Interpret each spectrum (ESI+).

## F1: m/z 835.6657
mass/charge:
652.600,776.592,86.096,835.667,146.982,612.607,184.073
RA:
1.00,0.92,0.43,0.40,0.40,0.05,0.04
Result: [M+Na]+ of SM 42:2;O2, C47H93N2O6P. (p = 0.96). Observed at 6.7 min.
Peak formulas, by exact mass: 86.096 C5H12N+; 146.982 C2H5NaO4P+; 776.592 C44H84NNaO6P+; 835.667 C47H93N2NaO6P+ (precursor)

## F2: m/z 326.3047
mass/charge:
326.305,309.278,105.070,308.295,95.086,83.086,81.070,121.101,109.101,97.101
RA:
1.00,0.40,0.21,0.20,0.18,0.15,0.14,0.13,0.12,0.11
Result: [M+H]+ of NAE 18:1, C20H39NO2. (p = 0.96). Observed at 6.0 min.
Peak formulas, by exact mass: 81.070 C6H9+; 83.086 C6H11+; 95.086 C7H11+; 97.101 C7H13+; 105.070 C8H9+; 109.101 C8H13+; 121.101 C9H13+; 308.295 C20H38NO+; 309.278 C20H37O2+; 326.305 C20H40NO2+ (precursor)

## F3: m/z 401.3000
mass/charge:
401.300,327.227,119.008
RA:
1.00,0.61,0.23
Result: Unknown. Observed at 6.7 min.

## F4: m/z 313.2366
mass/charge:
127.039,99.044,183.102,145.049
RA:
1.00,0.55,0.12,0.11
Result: C18H33O4+; most likely C18H32O4 as [M+H]+. No structure assigned. Likely class: Fatty Acyls. (p = 0.94). Observed at 6.5 min.
Peak formulas, by exact mass: 99.044 C5H7O2+; 127.039 C6H7O3+; 145.049 C6H9O4+; 183.102 C10H15O3+

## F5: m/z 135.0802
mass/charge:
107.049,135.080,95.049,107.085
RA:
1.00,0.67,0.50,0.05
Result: Composition C9H11O+; not identified further. (p = 1.00). Observed at 6.0 min.
Peak formulas, by exact mass: 95.049 C6H7O+; 107.049 C7H7O+; 107.085 C8H11+; 135.080 C9H11O+ (precursor)

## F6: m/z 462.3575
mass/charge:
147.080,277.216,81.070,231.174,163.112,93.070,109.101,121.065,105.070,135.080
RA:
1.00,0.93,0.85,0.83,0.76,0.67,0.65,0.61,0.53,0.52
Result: Formula C28H47NO4 ([M+H]+), rings plus double bonds: 6. No structure assigned. Observed at 6.7 min.
Peak formulas, by exact mass: 81.070 C6H9+; 93.070 C7H9+; 105.070 C8H9+; 109.101 C8H13+; 121.065 C8H9O+; 135.080 C9H11O+; 147.080 C10H11O+; 163.112 C11H15O+; 231.174 C16H23O+; 277.216 C18H29O2+

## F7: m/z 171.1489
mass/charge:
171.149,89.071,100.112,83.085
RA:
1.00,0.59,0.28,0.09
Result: C9H19N2O+; most likely C9H18N2O as [M+H]+. No structure assigned. (p = 0.98). Observed at 7.7 min.
Peak formulas, by exact mass: 83.085 C6H11+; 89.071 C3H9N2O+; 100.112 C6H14N+; 171.149 C9H19N2O+ (precursor)
Possible structures for C9H18N2O [M+H]+ (probability): 0.24 1-Cyclohexyl-3-ethylurea, CCNC(=O)NC1CCCCC1; 0.07 2-amino-N-cyclohexylpropanamide, CC(N)C(=O)NC1CCCCC1; 0.69 not listed

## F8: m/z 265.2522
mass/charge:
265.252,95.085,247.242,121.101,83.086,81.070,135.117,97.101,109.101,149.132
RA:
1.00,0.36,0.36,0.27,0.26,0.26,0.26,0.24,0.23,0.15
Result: Composition C18H33O+; not identified further. Likely class: Fatty Acyls. (p = 1.00). Observed at 6.8 min.
Peak formulas, by exact mass: 81.070 C6H9+; 83.086 C6H11+; 95.085 C7H11+; 97.101 C7H13+; 109.101 C8H13+; 121.101 C9H13+; 135.117 C10H15+; 149.132 C11H17+; 247.242 C18H31+; 265.252 C18H33O+ (precursor)

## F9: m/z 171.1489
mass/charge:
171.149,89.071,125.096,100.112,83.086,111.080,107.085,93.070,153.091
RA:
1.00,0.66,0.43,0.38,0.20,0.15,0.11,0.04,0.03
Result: C9H19N2O+; most likely C9H18N2O as [M+H]+. No structure assigned. (p = 0.94). Observed at 7.1 min.
Peak formulas, by exact mass: 83.086 C6H11+; 89.071 C3H9N2O+; 93.070 C7H9+; 100.112 C6H14N+; 107.085 C8H11+; 111.080 C7H11O+; 125.096 C8H13O+; 171.149 C9H19N2O+ (precursor)

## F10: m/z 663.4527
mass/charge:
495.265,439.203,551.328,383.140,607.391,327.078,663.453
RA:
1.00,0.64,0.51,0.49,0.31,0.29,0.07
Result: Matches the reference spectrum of Tris(2,4-di-tert-butylphenyl)phosphate. Formula C42H63O4P, ion [M+H]+, structure CC(C)(C)c1ccc(OP(=O)(Oc2ccc(C(C)(C)C)cc2C(C)(C)C)Oc2ccc(C(C)(C)C)cc2C(C)(C)C)c(C(C)(C)C)c1. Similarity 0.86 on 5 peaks. Observed at 8.6 min.
Peak formulas, by exact mass: 383.140 C22H24O4P+; 439.203 C26H32O4P+; 495.265 C30H40O4P+; 551.328 C34H48O4P+; 607.391 C38H56O4P+; 663.453 C42H64O4P+ (precursor)

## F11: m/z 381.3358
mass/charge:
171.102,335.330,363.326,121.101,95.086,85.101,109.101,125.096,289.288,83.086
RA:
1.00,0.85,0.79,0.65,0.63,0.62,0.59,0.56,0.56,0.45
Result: Composition C24H45O3+; not identified further. (p = 0.97). Observed at 7.1 min.
Peak formulas, by exact mass: 83.086 C6H11+; 85.101 C6H13+; 95.086 C7H11+; 109.101 C8H13+; 121.101 C9H13+; 125.096 C8H13O+; 171.102 C9H15O3+; 289.288 C21H37+; 335.330 C23H43O+; 363.326 C24H43O2+

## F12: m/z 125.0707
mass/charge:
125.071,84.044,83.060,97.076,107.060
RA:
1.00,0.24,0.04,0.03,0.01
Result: Composition C6H9N2O+; not identified further. (p = 1.00). Observed at 7.5 min.
Peak formulas, by exact mass: 83.060 C4H7N2+; 84.044 C4H6NO+; 97.076 C5H9N2+; 107.060 C6H7N2+; 125.071 C6H9N2O+ (precursor)

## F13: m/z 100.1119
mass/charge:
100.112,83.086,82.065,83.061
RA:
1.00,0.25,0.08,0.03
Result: Composition C6H14N+; not identified further. (p = 1.00). Observed at 7.4 min.
Peak formulas, by exact mass: 83.086 C6H11+; 100.112 C6H14N+ (precursor)

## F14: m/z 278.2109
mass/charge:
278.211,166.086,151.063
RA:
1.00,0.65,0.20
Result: Best structure, with high confidence: 2-Ethylhexyl 4-(dimethylamino)benzoate, CCCCC(CC)COC(=O)c1ccc(N(C)C)cc1 (C17H27NO2, [M+H]+). Likely class: Benzene and substituted derivatives. (p = 0.93). Observed at 6.3 min.
Peak formulas, by exact mass: 151.063 C8H9NO2+•; 166.086 C9H12NO2+ (piece *OC(=O)c1ccc(N(C)C)cc1); 278.211 C17H28NO2+ (precursor)
Possible structures for C17H27NO2 [M+H]+ (probability): 0.93 2-Ethylhexyl 4-(dimethylamino)benzoate, CCCCC(CC)COC(=O)c1ccc(N(C)C)cc1; 0.07 not listed

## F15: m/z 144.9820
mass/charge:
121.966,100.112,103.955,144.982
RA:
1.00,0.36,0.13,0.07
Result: No annotation. Observed at 6.2 min.

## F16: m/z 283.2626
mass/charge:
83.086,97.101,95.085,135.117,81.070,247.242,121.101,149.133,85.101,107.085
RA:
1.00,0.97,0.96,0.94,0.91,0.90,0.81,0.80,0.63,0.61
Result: Composition C18H35O2+; not identified further. (p = 1.00). Observed at 6.7 min.
Peak formulas, by exact mass: 81.070 C6H9+; 83.086 C6H11+; 85.101 C6H13+; 95.085 C7H11+; 97.101 C7H13+; 107.085 C8H11+; 121.101 C9H13+; 135.117 C10H15+; 149.133 C11H17+; 247.242 C18H31+

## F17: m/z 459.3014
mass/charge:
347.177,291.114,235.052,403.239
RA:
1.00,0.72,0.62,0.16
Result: C28H44O3P+; most likely C28H43O3P as [M+H]+. No structure assigned. Likely class: Benzene and substituted derivatives. (p = 0.90). Observed at 7.4 min.
Peak formulas, by exact mass: 235.052 C12H12O3P+; 291.114 C16H20O3P+; 347.177 C20H28O3P+; 403.239 C24H36O3P+
Possible structures for C28H43O3P [M+H]+ (probability): 0.49 bis(2,4-ditert-butylphenyl) hydrogen phosphite, CC(C)(C)c1ccc(OP(O)Oc2ccc(C(C)(C)C)cc2C(C)(C)C)c(C(C)(C)C)c1; 0.03 bis(3,5-ditert-butylphenyl) hydrogen phosphite, CC(C)(C)c1cc(OP(O)Oc2cc(C(C)(C)C)cc(C(C)(C)C)c2)cc(C(C)(C)C)c1; 0.03 bis(3,4-ditert-butylphenyl) hydrogen phosphite, CC(C)(C)c1ccc(OP(O)Oc2ccc(C(C)(C)C)c(C(C)(C)C)c2)cc1C(C)(C)C; 0.45 not listed

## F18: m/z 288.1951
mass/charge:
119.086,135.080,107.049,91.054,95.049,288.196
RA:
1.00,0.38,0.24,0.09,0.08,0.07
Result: Composition C18H26NO2+; not identified further. Likely class: Benzene and substituted derivatives. (p = 1.00). Observed at 6.0 min.
Peak formulas, by exact mass: 91.054 C7H7+; 95.049 C6H7O+; 107.049 C7H7O+; 119.086 C9H11+; 135.080 C9H11O+; 288.196 C18H26NO2+ (precursor)

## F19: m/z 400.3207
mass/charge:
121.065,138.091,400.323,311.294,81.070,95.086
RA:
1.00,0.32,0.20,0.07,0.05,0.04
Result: Lipid FA 18:2 amide of tyramine (C26H41NO2, [M+H]+), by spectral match. Observed at 6.2 min.
Peak formulas, by exact mass: 81.070 C6H9+; 95.086 C7H11+; 121.065 C8H9O+; 138.091 C8H12NO+; 400.323 C26H42NO2+ (precursor)

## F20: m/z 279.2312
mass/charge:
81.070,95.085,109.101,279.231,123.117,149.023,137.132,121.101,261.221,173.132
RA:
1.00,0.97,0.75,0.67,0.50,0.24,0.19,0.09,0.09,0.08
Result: FA 18:3, C18H30O2, [M+H]+ (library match). Double-bond position and branching are not determined. Observed at 6.1 min.
Peak formulas, by exact mass: 81.070 C6H9+; 95.085 C7H11+; 109.101 C8H13+; 121.101 C9H13+; 123.117 C9H15+; 137.132 C10H17+; 261.221 C18H29O+; 279.231 C18H31O2+ (precursor)

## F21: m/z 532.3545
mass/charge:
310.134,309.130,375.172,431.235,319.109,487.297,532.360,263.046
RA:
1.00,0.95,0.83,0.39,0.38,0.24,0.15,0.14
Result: No confident match or formula. Observed at 6.3 min.

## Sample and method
Sample origin: Homo sapiens
Instrument: Q Exactive
Study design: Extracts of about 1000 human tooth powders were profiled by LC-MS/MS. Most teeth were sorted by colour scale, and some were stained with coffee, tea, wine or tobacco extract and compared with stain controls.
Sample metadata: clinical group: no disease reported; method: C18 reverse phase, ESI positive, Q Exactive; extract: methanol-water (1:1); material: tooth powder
Study: phase2 1000 teeth
Accession: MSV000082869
